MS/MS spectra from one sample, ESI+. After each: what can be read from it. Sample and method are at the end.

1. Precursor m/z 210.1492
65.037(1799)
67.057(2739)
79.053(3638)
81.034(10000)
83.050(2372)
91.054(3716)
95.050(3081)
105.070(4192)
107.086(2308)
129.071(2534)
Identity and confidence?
Ion formula C12H20NO2+; adduct and structure open. (p = 1.00). Retention 5.2 min.
Annotated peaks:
m/z 129.071 C10H9+ (C2H11NO2 lost)
m/z 107.086 C8H11+ (C4H9NO2 lost)
m/z 105.070 C8H9+ (C4H11NO2 lost)
m/z 95.050 C6H7O+ (C6H13NO lost)
m/z 91.054 C7H7+ (C5H13NO2 lost)
m/z 83.050 C5H7O+ (C7H13NO lost)
m/z 81.034 C5H5O+ (C7H15NO lost)
m/z 65.037 C5H5+ (C7H15NO2 lost)

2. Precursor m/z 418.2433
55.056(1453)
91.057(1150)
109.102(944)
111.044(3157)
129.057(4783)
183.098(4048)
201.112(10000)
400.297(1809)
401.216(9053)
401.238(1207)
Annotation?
Ion formula C20H36NO8+; adduct and structure open. Likely class: Carboxylic acids and derivatives. (p = 1.00). Retention 5.2 min.
Annotated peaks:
m/z 401.216 C20H33O8+ (NH3 lost)
m/z 201.112 C10H17O4+
m/z 111.044 C6H7O2+
m/z 109.102 C8H13+

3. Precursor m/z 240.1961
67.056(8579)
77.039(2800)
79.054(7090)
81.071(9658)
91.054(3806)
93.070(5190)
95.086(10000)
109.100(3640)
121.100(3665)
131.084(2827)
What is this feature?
Ion formula C14H26NO2+; adduct and structure open. (p = 0.99). Retention 5.3 min.
Annotated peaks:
m/z 121.100 C9H13+ (C5H13NO2 lost)
m/z 109.100 C8H13+ (C6H13NO2 lost)
m/z 95.086 C7H11+ (C7H15NO2 lost)
m/z 93.070 C7H9+ (C7H17NO2 lost)
m/z 91.054 C7H7+ (C7H19NO2 lost)
m/z 81.071 C6H9+ (C8H17NO2 lost)
m/z 79.054 C6H7+ (C8H19NO2 lost)
m/z 77.039 C6H5+ (C8H21NO2 lost)
m/z 67.056 C5H7+ (C9H19NO2 lost)

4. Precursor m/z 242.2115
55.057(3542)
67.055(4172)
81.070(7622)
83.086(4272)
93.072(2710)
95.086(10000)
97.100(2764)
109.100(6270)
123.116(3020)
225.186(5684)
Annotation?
Ion formula C14H28NO2+; adduct and structure open. (p = 0.97). Retention 5.3 min.
Annotated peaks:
m/z 225.186 C14H25O2+ (NH3 lost)
m/z 123.116 C9H15+ (C5H13NO2 lost)
m/z 109.100 C8H13+ (C6H15NO2 lost)
m/z 97.100 C7H13+ (C7H15NO2 lost)
m/z 95.086 C7H11+ (C7H17NO2 lost)
m/z 83.086 C6H11+ (C8H17NO2 lost)
m/z 81.070 C6H9+ (C8H19NO2 lost)
m/z 67.055 C5H7+ (C9H21NO2 lost)

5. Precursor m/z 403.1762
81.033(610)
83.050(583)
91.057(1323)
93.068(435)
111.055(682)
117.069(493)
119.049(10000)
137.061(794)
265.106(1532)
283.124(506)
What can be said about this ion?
C22H27O7+; most likely C22H26O7 as [M+H]+. No structure assigned. Likely class: Benzene and substituted derivatives. (p = 0.91). Retention 5.3 min.
Ranked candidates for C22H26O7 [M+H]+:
Cc1ccc(C2OC3COC(c4ccc(CO)cc4)OC3C(C(O)CO)O2)cc1 (in silico) 0.06
Cc1ccc(C2OCC3OC(c4ccc(CO)cc4)OC(C(O)CO)C3O2)cc1 (in silico) 0.04
Cc1ccc(C(=O)OCC(O)C(O)C(O)C2COC(c3ccc(C)cc3)O2)cc1 (in silico) 0.04
other 0.86
Annotated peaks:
m/z 265.106 C14H17O5+ (C8H10O2 lost)
m/z 119.049 C8H7O+
m/z 117.069 C9H9+
m/z 83.050 C5H7O+
m/z 81.033 C5H5O+

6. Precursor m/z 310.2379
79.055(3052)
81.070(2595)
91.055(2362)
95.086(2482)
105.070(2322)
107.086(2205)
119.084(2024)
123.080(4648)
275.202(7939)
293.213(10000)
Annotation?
Ion formula C18H32NO3+; adduct and structure open. (p = 1.00). Retention 5.3 min.
Annotated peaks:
m/z 293.213 C18H29O3+ (NH3 lost)
m/z 275.202 C18H27O2+ (H2O + NH3 lost)
m/z 123.080 C8H11O+ (C10H21NO2 lost)
m/z 119.084 C9H11+ (C9H21NO3 lost)
m/z 107.086 C8H11+
m/z 105.070 C8H9+
m/z 95.086 C7H11+
m/z 91.055 C7H7+
m/z 81.070 C6H9+
m/z 79.055 C6H7+

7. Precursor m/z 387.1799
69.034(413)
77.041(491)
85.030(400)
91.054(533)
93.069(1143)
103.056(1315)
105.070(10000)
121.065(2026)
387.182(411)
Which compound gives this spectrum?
C22H27O6+; most likely C22H26O6 as [M+H]+. No structure assigned. (p = 0.90). Retention 5.4 min.
Ranked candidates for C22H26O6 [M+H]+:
Cc1ccc(C2OC3COC(c4ccc(C)cc4)OC3C(C(O)CO)O2)cc1 0.51
Cc1ccc(C2OCC(C3OC(c4ccc(C)cc4)OC3C(O)CO)O2)cc1 0.05
Cc1ccc(C2OCC(C(O)C(O)C3COC(c4ccc(C)cc4)O3)O2)cc1 0.04
other 0.40
Annotated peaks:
m/z 387.182 C22H27O6+ (precursor)
m/z 121.065 C8H9O+
m/z 105.070 C8H9+
m/z 103.056 C8H7+
m/z 93.069 C7H9+
m/z 91.054 C7H7+
m/z 69.034 C4H5O+

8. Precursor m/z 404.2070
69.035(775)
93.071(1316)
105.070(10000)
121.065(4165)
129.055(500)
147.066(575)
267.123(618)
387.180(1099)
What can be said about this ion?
Ion formula C22H30NO6+; adduct and structure open. (p = 1.00). Retention 5.4 min.
Annotated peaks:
m/z 387.180 C22H27O6+ (NH3 lost)
m/z 267.123 C14H19O5+ (C8H11NO lost)
m/z 147.066 C6H11O4+
m/z 129.055 C6H9O3+
m/z 121.065 C8H9O+
m/z 105.070 C8H9+
m/z 93.071 C7H9+

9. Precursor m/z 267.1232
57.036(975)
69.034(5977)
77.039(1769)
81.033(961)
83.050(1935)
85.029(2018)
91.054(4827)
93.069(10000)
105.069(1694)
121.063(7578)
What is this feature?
Ion formula C14H19O5+; adduct and structure open. (p = 1.00). Retention 5.5 min.
Ranked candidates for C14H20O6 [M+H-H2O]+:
Cc1ccc(C2OC(CO)C(O)C(C(O)CO)O2)cc1 0.06
Cc1ccc(C2OCC(O)C(C(O)C(O)CO)O2)cc1 0.06
other 0.88
Annotated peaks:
m/z 105.069 C8H9+ (C6H10O5 lost)
m/z 93.069 C7H9+ (C7H10O5 lost)
m/z 91.054 C7H7+ (C7H12O5 lost)
m/z 85.029 C4H5O2+ (C10H14O3 lost)
m/z 83.050 C5H7O+ (C9H12O4 lost)
m/z 81.033 C5H5O+ (C9H14O4 lost)
m/z 77.039 C6H5+ (C8H14O5 lost)
m/z 69.034 C4H5O+ (C10H14O4 lost)

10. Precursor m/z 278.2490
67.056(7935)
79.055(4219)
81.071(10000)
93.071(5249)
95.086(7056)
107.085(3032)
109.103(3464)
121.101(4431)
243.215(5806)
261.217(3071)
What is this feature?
Ion formula C18H32NO+; adduct and structure open. (p = 0.98). Retention 5.5 min.
Annotated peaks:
m/z 121.101 C9H13+ (C9H19NO lost)
m/z 107.085 C8H11+ (C10H21NO lost)
m/z 95.086 C7H11+ (C11H21NO lost)
m/z 93.071 C7H9+ (C11H23NO lost)
m/z 81.071 C6H9+ (C12H23NO lost)
m/z 79.055 C6H7+ (C12H25NO lost)

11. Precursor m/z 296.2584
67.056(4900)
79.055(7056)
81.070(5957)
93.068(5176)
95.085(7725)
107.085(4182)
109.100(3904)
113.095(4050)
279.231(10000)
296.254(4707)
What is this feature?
Ion formula C18H34NO2+; adduct and structure open. (p = 0.98). Retention 5.5 min.
Annotated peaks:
m/z 279.231 C18H31O2+ (NH3 lost)
m/z 113.095 C7H13O+ (C11H21NO lost)
m/z 109.100 C8H13+ (C10H21NO2 lost)
m/z 107.085 C8H11+ (C10H23NO2 lost)
m/z 95.085 C7H11+
m/z 81.070 C6H9+
m/z 79.055 C6H7+

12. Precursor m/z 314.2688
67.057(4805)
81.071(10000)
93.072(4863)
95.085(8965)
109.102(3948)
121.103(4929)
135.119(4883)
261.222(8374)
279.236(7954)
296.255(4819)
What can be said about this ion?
Ion formula C18H36NO3+; adduct and structure open. (p = 1.00). Retention 5.5 min.
Annotated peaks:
m/z 261.222 C18H29O+ (2 H2O + NH3 lost)
m/z 121.103 C9H13+ (C9H23NO3 lost)
m/z 109.102 C8H13+
m/z 95.085 C7H11+
m/z 93.072 C7H9+
m/z 81.071 C6H9+

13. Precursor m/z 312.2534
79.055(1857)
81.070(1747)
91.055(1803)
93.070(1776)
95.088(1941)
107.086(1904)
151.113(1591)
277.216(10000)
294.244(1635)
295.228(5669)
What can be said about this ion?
Level 3: related to the [M+NH4]+ ion of 5-(1,2,4a,5-tetramethyl-7-oxo-3,4,8,8a-tetrahydro-2H-naphthalen-1-yl)-3-methylpentanoic acid, CC1=CC(=O)CC2C1(C)CCC(C)C2(C)CCC(C)CC(=O)O, with -C2H2 (-26.0157 Da). That gives C18H30O3 ([M+NH4]+). The link is tentative. Retention 5.6 min.
Annotated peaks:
m/z 295.228 C18H31O3+ (NH3 lost)
m/z 277.216 C18H29O2+ (H2O + NH3 lost)
m/z 151.113 C10H15O+ (C8H19NO2 lost)
m/z 107.086 C8H11+
m/z 93.070 C7H9+
m/z 91.055 C7H7+
m/z 81.070 C6H9+
m/z 79.055 C6H7+

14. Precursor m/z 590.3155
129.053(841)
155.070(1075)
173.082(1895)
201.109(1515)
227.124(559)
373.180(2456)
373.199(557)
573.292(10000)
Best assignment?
C28H48NO12+; most likely C28H44O12 as [M+NH4]+. No structure assigned. (p = 0.94). Retention 5.6 min.
Ranked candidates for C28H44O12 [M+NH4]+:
O=C1CCCCC(=O)OCCCCOC(=O)CCC(=O)OCCCCOC(=O)CCCCC(=O)OCCCCO1 (in silico) 0.11
other 0.89
Annotated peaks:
m/z 573.292 C28H45O12+ (NH3 lost)
m/z 173.082 C8H13O4+
m/z 155.070 C8H11O3+
m/z 129.053 C6H9O3+

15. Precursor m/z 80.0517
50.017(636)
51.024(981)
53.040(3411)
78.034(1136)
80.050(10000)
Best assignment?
Ion formula C5H6N+; adduct and structure open. Likely class: Pyridines and derivatives. (p = 0.91). Retention 5.6 min.
Annotated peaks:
m/z 80.050 C5H6N+ (precursor)
m/z 53.040 C4H5+ (HCN lost)
m/z 51.024 C4H3+ (CH3N lost)

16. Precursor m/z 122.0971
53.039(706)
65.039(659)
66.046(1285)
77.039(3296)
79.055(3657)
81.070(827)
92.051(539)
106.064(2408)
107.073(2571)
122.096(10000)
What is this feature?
C8H12N+; most likely C8H11N as [M+H]+. No structure assigned. Likely class: Pyridines and derivatives. (p = 0.98). Retention 5.6 min.
Ranked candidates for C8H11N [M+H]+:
2,4,6-Trimethylpyridine, Cc1cc(C)nc(C)c1 0.15
2,3,6-trimethylpyridine, Cc1ccc(C)c(C)n1 0.06
2,3,5-Trimethylpyridine, Cc1cnc(C)c(C)c1 0.04
other 0.75
Annotated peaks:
m/z 122.096 C8H12N+ (precursor)
m/z 106.064 C7H8N+ (CH4 lost)
m/z 81.070 C6H9+ (C2H3N lost)
m/z 79.055 C6H7+ (C2H5N lost)
m/z 77.039 C6H5+ (C2H7N lost)
m/z 65.039 C5H5+ (C3H7N lost)
m/z 53.039 C4H5+ (C4H7N lost)

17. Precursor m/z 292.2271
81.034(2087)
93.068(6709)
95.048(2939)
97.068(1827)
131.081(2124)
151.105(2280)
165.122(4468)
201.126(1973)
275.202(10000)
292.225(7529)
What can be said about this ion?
Ion formula C18H30NO2+; adduct and structure open. (p = 0.96). Retention 5.7 min.
Annotated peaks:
m/z 292.225 C18H30NO2+ (precursor)
m/z 275.202 C18H27O2+ (NH3 lost)
m/z 95.048 C6H7O+ (C12H23NO lost)
m/z 93.068 C7H9+ (C11H21NO2 lost)
m/z 81.034 C5H5O+

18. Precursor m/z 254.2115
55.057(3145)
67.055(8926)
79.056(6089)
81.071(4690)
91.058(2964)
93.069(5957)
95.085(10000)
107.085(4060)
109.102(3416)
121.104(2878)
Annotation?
Ion formula C15H28NO2+; adduct and structure open. (p = 0.99). Retention 5.7 min.
Annotated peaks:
m/z 109.102 C8H13+ (C7H15NO2 lost)
m/z 107.085 C8H11+ (C7H17NO2 lost)
m/z 95.085 C7H11+ (C8H17NO2 lost)
m/z 93.069 C7H9+ (C8H19NO2 lost)
m/z 81.071 C6H9+ (C9H19NO2 lost)
m/z 67.055 C5H7+ (C10H21NO2 lost)

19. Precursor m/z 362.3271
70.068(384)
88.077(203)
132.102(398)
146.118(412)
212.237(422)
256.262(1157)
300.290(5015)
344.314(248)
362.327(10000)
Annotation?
Ion formula C20H44NO4+; adduct and structure open. Likely class: Organonitrogen compounds. (p = 1.00). Retention 5.7 min.
Annotated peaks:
m/z 362.327 C20H44NO4+ (precursor)
m/z 344.314 C20H42NO3+ (H2O lost)
m/z 300.290 C18H38NO2+ (C2H6O2 lost)
m/z 256.262 C16H34NO+ (C4H10O3 lost)
m/z 212.237 C14H30N+ (C6H14O4 lost)
m/z 146.118 C7H16NO2+
m/z 132.102 C6H14NO2+
m/z 88.077 C4H10NO+

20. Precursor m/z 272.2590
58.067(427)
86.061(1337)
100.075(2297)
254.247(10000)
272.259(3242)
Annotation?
Ion formula C16H34NO2+; adduct and structure open. Possibly formed in the source. (p = 1.00). Retention 5.8 min.
Annotated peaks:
m/z 272.259 C16H34NO2+ (precursor)
m/z 254.247 C16H32NO+ (H2O lost)
m/z 100.075 C5H10NO+ (C11H24O lost)
m/z 86.061 C4H8NO+ (C12H26O lost)

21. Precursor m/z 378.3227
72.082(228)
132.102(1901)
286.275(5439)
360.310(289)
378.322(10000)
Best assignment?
Ion formula C20H44NO5+; adduct and structure open. (p = 0.97). Retention 5.8 min.
Ranked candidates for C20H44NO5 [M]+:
CCCCCCCCCCCC[N+](CCO)(CC(O)CO)CC(O)CO (in silico) 0.20
other 0.80
Annotated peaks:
m/z 378.322 C20H44NO5+ (precursor)
m/z 360.310 C20H42NO4+ (H2O lost)
m/z 286.275 C17H36NO2+ (C3H8O3 lost)
m/z 132.102 C6H14NO2+
m/z 72.082 C4H10N+

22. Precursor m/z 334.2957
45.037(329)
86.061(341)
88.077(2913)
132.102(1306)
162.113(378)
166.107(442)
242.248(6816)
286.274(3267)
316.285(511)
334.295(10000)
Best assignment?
C18H40NO4+; most likely C18H39NO4 as [M+H]+. No structure assigned. Likely class: Organonitrogen compounds. (p = 0.93). Retention 5.9 min.
Ranked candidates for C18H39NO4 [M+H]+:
CCCCCCCCCCCC[N+]([O-])(CCO)CCOCCO (in silico) 0.12
3-[2,3-dihydroxypropyl(dodecyl)amino]propane-1,2-diol, CCCCCCCCCCCCN(CC(O)CO)CC(O)CO 0.11
other 0.77
Annotated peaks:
m/z 334.295 C18H40NO4+ (precursor)
m/z 316.285 C18H38NO3+ (H2O lost)
m/z 286.274 C17H36NO2+ (CH4O2 lost)
m/z 242.248 C15H32NO+ (C3H8O3 lost)
m/z 166.107 C6H16NO4+ (C12H24 lost)
m/z 162.113 C7H16NO3+ (C11H24O lost)
m/z 132.102 C6H14NO2+
m/z 88.077 C4H10NO+
m/z 86.061 C4H8NO+

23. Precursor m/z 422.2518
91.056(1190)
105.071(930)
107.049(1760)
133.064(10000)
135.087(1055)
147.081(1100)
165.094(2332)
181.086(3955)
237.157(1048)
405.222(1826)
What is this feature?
C23H36NO6+; most likely C23H32O6 as [M+NH4]+. No structure assigned. (p = 0.92). Retention 5.9 min.
Annotated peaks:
m/z 181.086 C10H13O3+
m/z 147.081 C10H11O+
m/z 133.064 C9H9O+
m/z 107.049 C7H7O+
m/z 105.071 C8H9+

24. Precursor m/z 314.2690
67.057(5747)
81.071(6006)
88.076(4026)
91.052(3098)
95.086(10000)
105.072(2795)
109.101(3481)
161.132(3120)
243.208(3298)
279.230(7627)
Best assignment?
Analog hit: FA 18:2;O | [M+H]+ | delta +17.0265 | +H3N. Ion formula C18H36NO3+. The scaffold is a hypothesis. Retention 5.9 min.
Annotated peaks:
m/z 279.230 C18H31O2+ (H2O + NH3 lost)
m/z 161.132 C12H17+ (C6H19NO3 lost)
m/z 109.101 C8H13+
m/z 95.086 C7H11+
m/z 88.076 C4H10NO+
m/z 81.071 C6H9+

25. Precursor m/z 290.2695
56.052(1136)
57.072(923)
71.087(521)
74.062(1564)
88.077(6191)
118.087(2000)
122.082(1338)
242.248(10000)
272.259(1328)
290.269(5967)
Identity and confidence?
Ion formula C16H36NO3+; adduct and structure open. Likely class: Organonitrogen compounds. (p = 0.99). Retention 5.9 min.
Annotated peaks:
m/z 290.269 C16H36NO3+ (precursor)
m/z 272.259 C16H34NO2+ (H2O lost)
m/z 242.248 C15H32NO+ (CH4O2 lost)
m/z 122.082 C4H12NO3+ (C12H24 lost)
m/z 118.087 C5H12NO2+ (C11H24O lost)
m/z 88.077 C4H10NO+
m/z 74.062 C3H8NO+
m/z 71.087 C5H11+

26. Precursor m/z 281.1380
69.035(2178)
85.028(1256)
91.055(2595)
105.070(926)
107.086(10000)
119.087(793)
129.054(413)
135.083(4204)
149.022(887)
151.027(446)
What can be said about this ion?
Ion formula C15H21O5+; adduct and structure open. (p = 1.00). Retention 6.0 min.
Ranked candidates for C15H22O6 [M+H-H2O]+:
Cc1ccc(C2OC(CO)C(O)C(C(O)CO)O2)cc1C 0.27
Cc1ccc(C2OCC(O)C(C(O)C(O)CO)O2)cc1C 0.09
Cc1ccc(C2OCC(O)C(C(O)C(O)CO)O2)c(C)c1 0.07
other 0.57
Annotated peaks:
m/z 149.022 C8H5O3+ (C7H16O2 lost)
m/z 129.054 C6H9O3+ (C9H12O2 lost)
m/z 119.087 C9H11+ (C6H10O5 lost)
m/z 107.086 C8H11+ (C7H10O5 lost)
m/z 105.070 C8H9+ (C7H12O5 lost)
m/z 91.055 C7H7+ (C8H14O5 lost)
m/z 85.028 C4H5O2+ (C11H16O3 lost)
m/z 69.035 C4H5O+

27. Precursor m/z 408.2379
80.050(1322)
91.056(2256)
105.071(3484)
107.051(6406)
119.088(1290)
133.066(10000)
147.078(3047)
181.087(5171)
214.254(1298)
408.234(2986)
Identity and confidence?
C22H34NO6+; most likely C22H30O6 as [M+NH4]+. No structure assigned. (p = 0.96). Retention 6.1 min.
Annotated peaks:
m/z 408.234 C22H34NO6+ (precursor)
m/z 181.087 C10H13O3+
m/z 133.066 C9H9O+
m/z 105.071 C8H9+

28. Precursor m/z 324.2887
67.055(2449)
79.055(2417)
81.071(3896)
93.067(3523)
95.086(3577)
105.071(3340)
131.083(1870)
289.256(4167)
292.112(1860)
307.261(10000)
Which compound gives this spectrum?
Ion formula C20H38NO2+; adduct and structure open. (p = 0.98). Retention 6.1 min.
Annotated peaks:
m/z 307.261 C20H35O2+ (NH3 lost)
m/z 289.256 C20H33O+ (H2O + NH3 lost)
m/z 105.071 C8H9+
m/z 95.086 C7H11+
m/z 81.071 C6H9+
m/z 79.055 C6H7+
m/z 67.055 C5H7+

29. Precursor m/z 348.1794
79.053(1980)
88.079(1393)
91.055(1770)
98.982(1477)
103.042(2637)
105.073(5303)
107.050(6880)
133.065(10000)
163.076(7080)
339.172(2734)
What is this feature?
Ion formula C19H26NO5+; adduct and structure open. (p = 1.00). Retention 6.1 min.
Annotated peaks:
m/z 163.076 C10H11O2+ (C9H15NO3 lost)
m/z 133.065 C9H9O+
m/z 107.050 C7H7O+
m/z 91.055 C7H7+

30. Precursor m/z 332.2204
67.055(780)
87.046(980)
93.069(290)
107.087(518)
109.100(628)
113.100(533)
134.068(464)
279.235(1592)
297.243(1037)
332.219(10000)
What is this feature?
Ion formula C18H31NNaO3+; adduct and structure open. This ion alone may not settle the call. (p = 0.95). Retention 6.1 min.
Annotated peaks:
m/z 332.219 C18H31NNaO3+ (precursor)
m/z 279.235 C18H31O2+ (NNaO lost)
m/z 109.100 C8H13+
m/z 107.087 C8H11+
m/z 67.055 C5H7+

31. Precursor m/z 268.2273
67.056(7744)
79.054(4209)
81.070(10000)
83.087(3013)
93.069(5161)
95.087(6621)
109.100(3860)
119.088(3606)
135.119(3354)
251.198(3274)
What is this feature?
Ion formula C16H30NO2+; adduct and structure open. (p = 0.98). Retention 6.1 min.
Annotated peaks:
m/z 109.100 C8H13+ (C8H17NO2 lost)
m/z 95.087 C7H11+ (C9H19NO2 lost)
m/z 93.069 C7H9+ (C9H21NO2 lost)
m/z 83.087 C6H11+ (C10H19NO2 lost)
m/z 81.070 C6H9+ (C10H21NO2 lost)
m/z 79.054 C6H7+ (C10H23NO2 lost)

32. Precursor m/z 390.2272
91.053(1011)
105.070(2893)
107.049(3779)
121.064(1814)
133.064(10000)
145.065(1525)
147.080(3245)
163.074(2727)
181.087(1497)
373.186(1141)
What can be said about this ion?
Ion formula C22H32NO5+; adduct and structure open. (p = 0.99). Retention 6.1 min.
Annotated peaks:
m/z 181.087 C10H13O3+
m/z 163.074 C10H11O2+
m/z 147.080 C10H11O+
m/z 145.065 C10H9O+
m/z 133.064 C9H9O+
m/z 121.064 C8H9O+
m/z 107.049 C7H7O+
m/z 105.070 C8H9+
m/z 91.053 C7H7+

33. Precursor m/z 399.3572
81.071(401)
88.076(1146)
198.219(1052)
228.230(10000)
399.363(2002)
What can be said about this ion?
C23H47N2O3+; most likely C23H46N2O3 as [M+H]+. No structure assigned. (p = 0.95). Retention 6.2 min.
Annotated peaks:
m/z 399.363 C23H47N2O3+ (precursor)
m/z 228.230 C14H30NO+ (C9H17NO2 lost)
m/z 88.076 C4H10NO+
m/z 81.071 C6H9+

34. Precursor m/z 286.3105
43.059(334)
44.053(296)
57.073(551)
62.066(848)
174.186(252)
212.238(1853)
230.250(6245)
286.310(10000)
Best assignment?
C18H40NO+; most likely C18H39NO as [M+H]+. No structure assigned. (p = 0.91). Retention 6.2 min.
Annotated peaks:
m/z 286.310 C18H40NO+ (precursor)
m/z 230.250 C14H32NO+ (C4H8 lost)
m/z 212.238 C14H30N+ (C4H10O lost)
m/z 174.186 C10H24NO+ (C8H16 lost)

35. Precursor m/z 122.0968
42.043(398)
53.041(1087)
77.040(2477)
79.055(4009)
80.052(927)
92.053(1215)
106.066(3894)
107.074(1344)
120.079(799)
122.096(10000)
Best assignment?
C8H12N+; most likely C8H11N as [M+H]+. No structure assigned. Likely class: Pyridines and derivatives. (p = 0.99). Retention 6.2 min.
Ranked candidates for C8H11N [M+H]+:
2,4,6-Trimethylpyridine, Cc1cc(C)nc(C)c1 0.15
2,3,6-trimethylpyridine, Cc1ccc(C)c(C)n1 0.06
2,3,5-Trimethylpyridine, Cc1cnc(C)c(C)c1 0.04
other 0.75
Annotated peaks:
m/z 122.096 C8H12N+ (precursor)
m/z 106.066 C7H8N+ (CH4 lost)
m/z 79.055 C6H7+ (C2H5N lost)
m/z 77.040 C6H5+ (C2H7N lost)

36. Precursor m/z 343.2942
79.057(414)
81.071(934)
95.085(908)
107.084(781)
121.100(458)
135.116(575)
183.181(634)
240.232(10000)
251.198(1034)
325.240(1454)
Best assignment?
Tentative: Lauramidopropyl betaine (C19H39N2O3, [M]+), CCCCCCCCCCCC(=O)NCCC[N+](C)(C)CC(=O)O, or a close isomer. The spectrum does not place double bonds or branches. (Organic acids and derivatives / Carboxylic acids and derivatives). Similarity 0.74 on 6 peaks. Retention 6.3 min.
Annotated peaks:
m/z 240.232 C15H30NO+ (C4H9NO2 lost)
m/z 95.085 C7H11+

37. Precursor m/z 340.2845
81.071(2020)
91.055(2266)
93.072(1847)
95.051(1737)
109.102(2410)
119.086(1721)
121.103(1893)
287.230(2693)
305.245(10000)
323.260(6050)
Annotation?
C20H38NO3+; most likely C20H34O3 as [M+NH4]+. No structure assigned. (p = 0.76). Retention 6.3 min.
Ranked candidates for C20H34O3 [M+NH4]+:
CCCCCCc1ccc(CCCCCCCCCC(=O)O)o1 (in silico) 0.05
9-(5-hexyl-3-methylfuran-2-yl)nonanoic acid, CCCCCCc1cc(C)c(CCCCCCCCC(=O)O)o1 0.03
9-(5-heptylfuran-2-yl)nonanoic acid, CCCCCCCc1ccc(CCCCCCCCC(=O)O)o1 0.03
other 0.89
Annotated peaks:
m/z 323.260 C20H35O3+ (NH3 lost)
m/z 305.245 C20H33O2+ (H2O + NH3 lost)
m/z 121.103 C9H13+
m/z 119.086 C9H11+
m/z 109.102 C8H13+
m/z 95.051 C6H7O+
m/z 91.055 C7H7+
m/z 81.071 C6H9+

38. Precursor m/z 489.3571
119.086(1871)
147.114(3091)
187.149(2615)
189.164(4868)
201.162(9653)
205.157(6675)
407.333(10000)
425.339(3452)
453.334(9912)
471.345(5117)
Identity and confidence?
C30H49O5+; most likely C30H48O5 as [M+H]+. No structure assigned. Likely class: Prenol lipids. (p = 0.97). Retention 6.3 min.
Annotated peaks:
m/z 471.345 C30H47O4+ (H2O lost)
m/z 453.334 C30H45O3+ (2 H2O lost)
m/z 425.339 C29H45O2+ (CH2O2 + H2O lost)
m/z 407.333 C29H43O+ (CH6O4 lost)
m/z 205.157 C14H21O+
m/z 201.162 C15H21+
m/z 189.164 C14H21+
m/z 187.149 C14H19+
m/z 119.086 C9H11+

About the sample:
Source given for the study: unidentified soil organisms
Instrument: TripleTOF 5600
Study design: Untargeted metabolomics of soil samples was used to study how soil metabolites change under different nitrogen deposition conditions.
Method: positive mode, TripleTOF 5600
Material: soil
Title: Nitrogen deposition soil samples
